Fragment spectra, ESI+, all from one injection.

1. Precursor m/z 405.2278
81.0701; 46 C6H9+
93.0701; 44 C7H9+
95.0857; 49 C7H11+
105.0702; 32 C8H9+
107.0857; 77 C8H11+
109.1014; 52 C8H13+
115.0755; 77 C6H11O2+
119.0859; 48 C9H11+
121.1013; 45 C9H13+
123.0806; 32 C8H11O+
133.1014; 52 C10H13+
135.0805; 35 C9H11O+
143.0704; 95 C7H11O3+
145.1014; 36 C11H13+
151.1120; 43 C10H15O+
157.1016; 35 C12H13+
159.1174; 36 C12H15+
187.1119; 100 C13H15O+
203.1072; 34 C13H15O2+
253.1593; 37 C18H21O+ (C5H12O5 lost)
281.1538; 34
285.1852; 36 C19H25O2+ (C4H8O4 lost)
295.1696; 34 C20H23O2+ (C3H10O4 lost)
313.1799; 93 C20H25O3+ (C3H8O3 lost)
341.1748; 34 C21H25O4+ (C2H8O2 lost)
345.2076; 66
355.1905; 33 C22H27O4+ (CH6O2 lost)
373.1992; 52
ID: Ion formula C23H33O6+; adduct and structure open. Retention 10.4 min.

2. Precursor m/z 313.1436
81.0701; 2
91.0544; 100 C7H7+
95.0857; 2
105.0700; 2
119.0858; 2
133.1013; 3
143.0857; 2
145.1013; 2
149.0235; 47 C8H5O3+ (C11H16O lost)
157.1013; 3
169.1010; 2
171.1170; 3
183.1171; 3
197.1326; 3
221.1331; 2
225.1282; 2
239.1433; 12 C17H19O+ (C2H2O3 lost)
253.1594; 5
253.1952; 3
271.1692; 2
281.1542; 4
281.1901; 4
ID: Ion formula C19H21O4+; adduct and structure open. Likely class: Benzene and substituted derivatives. Retention 10.4 min.

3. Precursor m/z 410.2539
81.0702; 13 C6H9+
85.1014; 24 C6H13+
89.0599; 100
95.0857; 15 C7H11+
98.0967; 13
107.0857; 16 C8H11+
109.1013; 14 C8H13+
119.0858; 17 C9H11+
121.1014; 14 C9H13+
133.0861; 58
133.1010; 13 C10H13+
175.0062; 15
225.1600; 21
227.1433; 14
239.1491; 53 C10H23O6+ (C12H13N lost)
241.1590; 17
259.1696; 13 C17H23O2+ (C5H13NO4 lost)
269.1543; 25
273.1851; 15 C18H25O2+ (C4H11NO4 lost)
283.1699; 19 C19H23O2+ (C3H13NO4 lost)
287.1645; 16
301.1804; 39 C19H25O3+ (C3H11NO3 lost)
311.1643; 12 C20H23O3+ (C2H13NO3 lost)
315.1977; 12
329.1759; 31 C20H25O4+ (C2H11NO2 lost)
333.2077; 17
343.1905; 16 C21H27O4+ (CH9NO2 lost)
361.2018; 51 C21H29O5+ (CH7NO lost)
ID: Ion C22H36NO6+, likely [M+NH4]+ of C22H32O6; structure open. Retention 10.4 min.

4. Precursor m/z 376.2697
79.0545; 5 C6H7+
81.0701; 4 C6H9+
83.0857; 12 C6H11+
93.0700; 5 C7H9+
95.0856; 2
97.1013; 35 C7H13+
107.0856; 18 C8H11+
111.0806; 9 C7H11O+
121.1013; 3
125.0962; 61 C8H13O+
133.1012; 3
135.0805; 17 C9H11O+
139.0755; 5 C8H11O2+
139.1119; 3
143.0707; 3
143.1067; 4
153.0912; 17 C9H13O2+
157.0861; 5 C8H13O3+
157.1225; 12 C9H17O2+
171.1020; 7 C9H15O3+
185.1174; 19 C10H17O3+ (C9H21NO3 lost)
189.1123; 18 C9H17O4+ (C10H21NO2 lost)
203.1279; 100 C10H19O4+ (C9H19NO2 lost)
217.1430; 3
299.1642; 4
327.1584; 2
327.1960; 4
345.2285; 9 C18H33O6+ (CH5N lost)
ID: Ion C19H38NO6+, likely [M+NH4]+ of C19H34O6; structure open. Retention 10.4 min.
Ranked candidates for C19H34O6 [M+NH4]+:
COC(=O)CCCCCCCC(=O)OCCCCCCCCC(=O)O (in silico): 0.12
CCCCCCC(CC(=O)O)OC(=O)CCCCCCCCC(=O)O (in silico): 0.03
O=C(O)CCCCCCCCOC(=O)CCCCCCCCC(=O)O (in silico): 0.03
not listed: 0.82

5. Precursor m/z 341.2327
81.0701; 9 C6H9+
111.0442; 12 C6H7O2+
115.0391; 26 C5H7O3+
133.1013; 13 C10H13+
137.0599; 100 C8H9O2+
142.1592; 24
147.1170; 10 C11H15+ (C8H18O5 lost)
161.0963; 10 C11H13O+ (C8H20O4 lost)
165.0549; 16 C9H9O3+ (C10H24O2 lost)
170.1541; 27
172.1698; 31
175.1119; 11 C12H15O+ (C7H18O4 lost)
179.1068; 15 C11H15O2+ (C8H18O3 lost)
183.0655; 9 C9H11O4+ (C10H22O lost)
193.1225; 39 C12H17O2+ (C7H16O3 lost)
197.0809; 9 C10H13O4+ (C9H20O lost)
203.1797; 11 C15H23+ (C4H10O5 lost)
212.1647; 65
221.1171; 22
231.1746; 18 C16H23O+ (C3H10O4 lost)
239.1262; 8
249.1852; 25 C16H25O2+ (C3H8O3 lost)
253.1434; 24 C14H21O4+ (C5H12O lost)
277.1801; 98 C17H25O3+ (C2H8O2 lost)
281.2122; 33 C17H29O3+ (C2H4O2 lost)
295.1907; 34 C17H27O4+ (C2H6O lost)
309.2093; 16
313.3216; 72
ID: Ion C19H33O5+, likely [M+H]+ of C19H32O5; structure open. Retention 10.5 min.

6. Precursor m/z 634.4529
81.0700; 9
85.1014; 18 C6H13+
87.0442; 19 C4H7O2+
89.0598; 100 C4H9O2+
91.0542; 9 C7H7+
93.0701; 14 C7H9+
95.0856; 9
105.0700; 9
107.0856; 15
119.0857; 10 C9H11+
121.0649; 33 C8H9O+
121.1013; 13
123.0807; 9
133.0860; 66 C6H13O3+
133.1010; 12
135.0806; 21 C9H11O+
145.1009; 8
147.0808; 17 C10H11O+
149.0962; 20 C10H13O+
163.1116; 13 C11H15O+
165.0913; 19 C10H13O2+
173.0968; 7
177.1128; 14 C8H17O4+
184.0735; 12
247.2058; 22 C17H27O+
291.2322; 32 C19H31O2+
617.4265; 8 C33H61O10+ (NH3 lost)
634.4542; 11 C33H64NO10+ (precursor)
ID: Level 3: C33H60O10 | [M+NH4]+ | Nonoxynol-9 or isomer | CCCCCCCCCc1ccc(OCCOCCOCCOCCOCCOCCOCCOCCOCCO)cc1. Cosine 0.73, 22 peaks. Retention 10.5 min.

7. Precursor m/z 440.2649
79.0545; 44 C6H7+
81.0701; 35 C6H9+
91.0543; 49 C7H7+
93.0336; 27 C6H5O+
93.0700; 42 C7H9+
95.0856; 34 C7H11+
99.0441; 21 C5H7O2+
105.0700; 49 C8H9+
107.0856; 86 C8H11+
109.1014; 21 C8H13+
113.0597; 28 C6H9O2+
117.0700; 71 C9H9+
119.0857; 43 C9H11+
121.0650; 19 C8H9O+
121.1012; 25 C9H13+
129.0700; 22 C10H9+
131.0857; 78 C10H11+
133.1013; 59 C10H13+
145.0649; 22 C10H9O+
145.1014; 51 C11H13+
147.0805; 20 C10H11O+
159.0653; 56 C7H11O4+
159.0805; 27 C11H11O+
159.1171; 33 C12H15+
173.1327; 100 C13H17+
183.1170; 19 C14H15+
187.1120; 29 C13H15O+
201.1275; 37 C14H17O+
ID: Ion C23H38NO7+, likely [M+NH4]+ of C23H34O7; structure open. Retention 10.5 min.

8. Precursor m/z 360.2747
81.0701; 10 C6H9+
83.0493; 6 C5H7O+
91.0543; 9 C7H7+
93.0699; 4 C7H9+
95.0856; 11 C7H11+
107.0856; 7 C8H11+
109.0648; 4 C7H9O+
109.1012; 7 C8H13+
119.0857; 4 C9H11+
121.1013; 6 C9H13+
123.1169; 5 C9H15+
125.0963; 5 C8H13O+
133.1014; 5 C10H13+
135.1169; 4 C10H15+
139.0755; 13 C8H11O2+
149.1329; 4 C11H17+
223.1481; 4
223.2059; 23 C15H27O+ (C4H11NO4 lost)
233.1904; 8 C16H25O+ (C3H13NO4 lost)
251.1449; 5
251.2009; 36 C16H27O2+ (C3H11NO3 lost)
261.1853; 13 C17H25O2+ (C2H13NO3 lost)
268.3000; 5
279.1958; 100 C17H27O3+ (C2H11NO2 lost)
283.1706; 7
297.2064; 65 C17H29O4+ (C2H9NO lost)
311.1639; 7
311.2254; 16
ID: Ion C19H38NO5+, likely [M+NH4]+ of C19H34O5; structure open. Retention 10.6 min.

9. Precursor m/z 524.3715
81.0701; 6 C6H9+
84.0446; 8 C4H6NO+
86.0966; 19 C5H12N+
91.0543; 5 C7H7+
93.0700; 6 C7H9+
95.0857; 6 C7H11+
104.1071; 91 C5H14NO+
105.0700; 6 C8H9+
107.0856; 6 C8H11+
109.1012; 4 C8H13+
117.0700; 6 C9H9+
119.0856; 6 C9H11+
121.1013; 4 C9H13+
124.9999; 7 C2H6O4P+
131.0856; 8 C10H11+
133.1012; 6 C10H13+
136.0430; 4
143.0858; 3
144.0657; 47 C6H10NO3+
145.1013; 5 C11H13+
157.1014; 3
159.1171; 5 C12H15+
171.1169; 4 C13H15+
173.1326; 4
176.0379; 6
184.0736; 100 C5H15NO4P+
506.3609; 8 C26H53NO6P+ (H2O lost)
524.3707; 19 C26H55NO7P+ (precursor)
ID: lysophosphatidylcholine; LPC 18:0; C26H54NO7P; [M+H]+. The spectrum gives chain length, not branching or attachment site. Retention 10.6 min.

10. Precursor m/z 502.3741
81.0702; 7 C6H9+
85.1014; 19 C6H13+
87.0443; 9 C4H7O2+
89.0598; 100
91.0543; 7 C7H7+
93.0701; 13 C7H9+
95.0857; 7 C7H11+
105.0701; 7 C8H9+
107.0856; 9 C8H11+
109.1014; 8 C8H13+
119.0857; 8 C9H11+
121.0649; 61 C8H9O+
121.1014; 8 C9H13+
133.0861; 64
135.0805; 12 C9H11O+
145.1013; 6 C11H13+
147.0807; 19 C10H11O+
149.0964; 15 C10H13O+
159.1172; 6 C12H15+
163.1120; 9 C11H15O+
165.0913; 43 C10H13O2+
177.1124; 13
209.1168; 14 C12H17O3+
247.2058; 18 C17H27O+
291.2322; 33
359.2068; 39 C18H31O7+ (C9H21N lost)
453.2747; 5
485.3484; 23 C27H49O7+ (NH3 lost)
ID: Ion formula C27H52NO7+; adduct and structure open. Likely class: Benzene and substituted derivatives. Retention 10.6 min.

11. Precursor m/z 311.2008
81.0702; 17 C6H9+
93.0701; 9 C7H9+
95.0856; 18 C7H11+
107.0857; 11 C8H11+
109.1012; 14 C8H13+
119.0856; 8 C9H11+ (C12H16O2 lost)
121.1014; 10 C9H13+ (C12H14O2 lost)
123.1171; 7 C9H15+ (C12H12O2 lost)
135.1170; 9 C10H15+ (C11H12O2 lost)
145.1009; 8 C11H13+ (C10H14O2 lost)
147.1170; 7 C11H15+ (C10H12O2 lost)
159.1168; 8 C12H15+ (C9H12O2 lost)
185.1323; 8 C14H17+ (C7H10O2 lost)
195.1170; 94 C15H15+ (C6H12O2 lost)
209.1348; 10
211.1120; 35 C15H15O+ (C6H12O lost)
225.1279; 16 C16H17O+ (C5H10O lost)
237.1303; 16
237.1641; 86 C18H21+ (C3H6O2 lost)
251.1438; 16 C18H19O+ (C3H8O lost)
251.1802; 15 C19H23+ (C2H4O2 lost)
269.1580; 8
269.1903; 13 C19H25O+ (C2H2O lost)
279.1745; 24 C20H23O+ (CH4O lost)
279.2274; 9
293.1905; 12 C21H25O+ (H2O lost)
293.2473; 11
311.2008; 100 C21H27O2+ (precursor)
ID: Ion formula C21H27O2+; adduct and structure open. Retention 10.6 min.

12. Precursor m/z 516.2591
81.0701; 43 C6H9+
93.0701; 35 C7H9+
95.0857; 48 C7H11+
105.0700; 23 C8H9+
107.0855; 40 C8H11+
109.0649; 20 C7H9O+
109.1013; 47 C8H13+
117.0547; 42 C5H9O3+
119.0858; 44 C9H11+
121.0647; 20 C8H9O+
121.1014; 39 C9H13+
123.0804; 19 C8H11O+
123.1169; 22 C9H15+
131.0857; 20 C10H11+
133.1014; 40 C10H13+
135.0805; 20 C9H11O+
135.1170; 28 C10H15+
145.1014; 23 C11H13+
147.0807; 22 C10H11O+
149.0963; 26 C10H13O+
149.1326; 30 C11H17+
159.1168; 21 C12H15+
171.1171; 22 C13H15+
205.1950; 21 C15H25+
250.0710; 29 C12H12NO5+
280.0458; 74 C12H10NO7+
294.0615; 100 C13H12NO7+
498.2484; 75 C28H36NO7+ (H2O lost)
ID: Ion formula C28H38NO8+; adduct and structure open. Retention 10.6 min.

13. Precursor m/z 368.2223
79.0546; 9 C6H7+
81.0702; 17 C6H9+
91.0545; 8 C7H7+
93.0702; 15 C7H9+
95.0857; 17 C7H11+
105.0700; 17 C8H9+
107.0856; 16 C8H11+
109.1012; 13 C8H13+
117.0701; 11 C9H9+
119.0857; 16 C9H11+
121.1014; 14 C9H13+
131.0858; 12 C10H11+
133.1009; 12 C10H13+
135.0801; 9 C9H11O+
143.0858; 9 C11H11+
145.1012; 16 C11H13+
147.1167; 10 C11H15+
157.1014; 10 C12H13+
159.1168; 12 C12H15+
171.1163; 12 C13H15+ (C10H15NO3 lost)
193.1225; 24 C12H17O2+ (C11H13NO lost)
213.1640; 19 C16H21+ (C7H9NO3 lost)
287.2015; 8 C19H27O2+ (C4H3NO lost)
291.1963; 26 C18H27O3+ (C5H3N lost)
319.1911; 8
319.2281; 9
350.2123; 39 C23H28NO2+ (H2O lost)
368.2237; 100 C23H30NO3+ (precursor)
ID: Ion formula probably C23H30NO3+. Retention 10.7 min.

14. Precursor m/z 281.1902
81.0701; 2 C6H9+
95.0856; 1
119.0856; 2 C9H11+ (C11H14O lost)
133.1015; 2 C10H13+ (C10H12O lost)
151.1117; 2 C10H15O+ (C10H10 lost)
171.1169; 1 C13H15+ (C7H10O lost)
183.1167; 3 C14H15+ (C6H10O lost)
195.1170; 19 C15H15+ (C5H10O lost)
197.1327; 6 C15H17+ (C5H8O lost)
209.1324; 2 C16H17+ (C4H8O lost)
211.1125; 2 C15H15O+ (C5H10 lost)
211.1479; 1 C16H19+ (C4H6O lost)
221.1332; 4 C17H17+ (C3H8O lost)
223.1119; 2 C16H15O+ (C4H10 lost)
223.1485; 20 C17H19+ (C3H6O lost)
224.1553; 3
225.1282; 3 C16H17O+ (C4H8 lost)
237.1643; 3 C18H21+ (C2H4O lost)
238.1359; 2
238.1723; 4 C18H22+•
239.1434; 5 C17H19O+ (C3H6 lost)
239.1798; 9 C18H23+ (C2H2O lost)
249.1847; 2
251.1435; 5 C18H19O+ (C2H6 lost)
253.1956; 2 C19H25+ (CO lost)
263.1803; 3 C20H23+ (H2O lost)
266.1669; 36 C19H22O+•
281.1902; 100 C20H25O+ (precursor)
ID: Ion formula C20H25O+; adduct and structure open. Retention 10.7 min.

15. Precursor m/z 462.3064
79.0545; 4 C6H7+
81.0702; 5 C6H9+
83.0859; 5 C6H11+
85.0650; 23 C5H9O+
89.0598; 2
93.0701; 6 C7H9+
95.0856; 4
97.1013; 21 C7H13+
105.0697; 3
107.0857; 13 C8H11+
109.1014; 4 C8H13+
119.0858; 3
121.1011; 4
125.0963; 32 C8H13O+
133.1013; 3
135.0806; 10 C9H11O+
145.1014; 3
147.1171; 2
153.0913; 10 C9H13O2+
157.1223; 3
171.1172; 2
185.1171; 4
203.1279; 24 C10H19O4+
243.1594; 63 C13H23O4+
343.2121; 100 C18H31O6+ (C5H13NO2 lost)
413.2299; 4
ID: Ion C23H44NO8+, likely [M+NH4]+ of C23H40O8; structure open. Retention 10.7 min.

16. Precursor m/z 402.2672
79.0545; 10 C6H7+
81.0702; 21 C6H9+
85.0108; 12 C4H5S+
91.0543; 10 C7H7+
93.0701; 13 C7H9+
95.0856; 10 C7H11+
107.0857; 11 C8H11+
113.0421; 70 C6H9S+
115.0578; 100 C6H11S+
119.0856; 16 C9H11+
125.0421; 17 C7H9S+
127.0577; 10 C7H11S+
131.0857; 13 C10H11+
133.1012; 9 C10H13+
145.0684; 61 C7H13OS+
145.1012; 10 C11H13+
153.0735; 17 C9H13S+
159.1171; 18 C12H15+
165.0734; 8 C10H13S+
167.0527; 8 C9H11OS+
171.1171; 15 C13H15+
177.1277; 12 C12H17O+
237.1640; 9 C18H21+ (C3H19NO4S lost)
255.1747; 11 C18H23O+ (C3H17NO3S lost)
287.2008; 11 C19H27O2+ (C2H13NO2S lost)
289.1626; 13 C18H25OS+ (C3H15NO3 lost)
321.1884; 55 C19H29O2S+ (C2H11NO2 lost)
353.2148; 60 C20H33O3S+ (CH7NO lost)
ID: Ion C21H40NO4S+, likely [M+NH4]+ of C21H36O4S; structure open. Retention 10.7 min.

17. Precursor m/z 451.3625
85.1013; 16 C6H13+
87.0442; 3
89.0599; 100
97.1013; 3
117.0912; 3
133.0861; 42
177.1125; 9
239.1491; 2
257.2485; 3
283.1741; 4
ID: Ion formula C24H51O7+; adduct and structure open. Retention 10.8 min.

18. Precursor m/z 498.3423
79.0545; 33 C6H7+
81.0702; 29 C6H9+
93.0701; 28 C7H9+
95.0857; 61 C7H11+
105.0700; 45 C8H9+
107.0857; 54 C8H11+
109.0652; 33 C7H9O+
109.1012; 34 C8H13+
119.0857; 56 C9H11+
121.1011; 37 C9H13+
123.0804; 25 C8H11O+
127.0753; 33 C7H11O2+
131.0854; 25 C10H11+
133.1014; 50 C10H13+
135.1171; 26 C10H15+
147.0810; 29 C10H11O+
149.0965; 31 C10H13O+
151.0753; 30 C9H11O2+
159.1170; 51 C12H15+
161.1328; 91 C12H17+
165.1277; 38 C11H17O+
183.1017; 63 C10H15O3+
215.1433; 30 C15H19O+
225.1102; 25
229.1589; 36 C16H21O+
367.2274; 24 C24H31O3+ (C3H17NO4 lost)
399.2535; 88 C25H35O4+ (C2H13NO3 lost)
417.2639; 100 C25H37O5+ (C2H11NO2 lost)
ID: Ion C27H48NO7+, likely [M+NH4]+ of C27H44O7; structure open. Retention 10.8 min.

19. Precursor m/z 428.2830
79.0544; 20 C6H7+
81.0701; 35 C6H9+
85.0110; 14 C4H5S+
91.0543; 23 C7H7+
93.0700; 25 C7H9+
95.0857; 19 C7H11+
97.0106; 16 C5H5S+
105.0699; 21 C8H9+
107.0856; 24 C8H11+
109.1013; 14 C8H13+
113.0420; 46 C6H9S+
115.0578; 59 C6H11S+
117.0700; 27 C9H9+
119.0856; 25 C9H11+
121.1014; 13 C9H13+
125.0422; 17 C7H9S+
129.0697; 13 C10H9+
131.0856; 23 C10H11+
133.1011; 18 C10H13+
143.0859; 14 C11H11+
145.0683; 35 C7H13OS+
145.1011; 13 C11H13+
153.0736; 22 C9H13S+
159.1169; 17 C12H15+
171.1166; 14 C13H15+
225.1307; 20 C13H21OS+
347.2038; 46 C21H31O2S+ (C2H11NO2 lost)
379.2303; 100 C22H35O3S+ (CH7NO lost)
ID: Ion C23H42NO4S+, likely [M+NH4]+ of C23H38O4S; structure open. Retention 10.9 min.

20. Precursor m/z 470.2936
79.0545; 45 C6H7+
81.0701; 62 C6H9+
87.0265; 78 C4H7S+
91.0544; 72 C7H7+
93.0700; 73 C7H9+
95.0857; 48 C7H11+
105.0701; 52 C8H9+
107.0857; 48 C8H11+
115.0214; 60 C5H7OS+
117.0701; 96 C9H9+
119.0857; 82 C9H11+
121.1013; 50 C9H13+
129.0698; 31 C10H9+
131.0857; 100 C10H11+
133.1013; 61 C10H13+
135.1171; 33 C10H15+
145.1014; 85 C11H13+
147.0476; 48 C6H11O2S+
157.1015; 36 C12H13+
159.1171; 85 C12H15+
171.1171; 40 C13H15+
173.1327; 69 C13H17+
183.1169; 32 C14H15+
185.1325; 36 C14H17+
199.1483; 30 C15H19+
265.1951; 36
315.2320; 41 C21H31O2+ (C4H13NO3S lost)
421.2404; 53 C24H37O4S+ (CH7NO lost)
ID: Ion formula probably C25H44NO5S+. Retention 10.9 min.

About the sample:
Source given for the study: Ocean Environmental Samples
MS platform: Q Exactive
Method: Q Exactive
Title: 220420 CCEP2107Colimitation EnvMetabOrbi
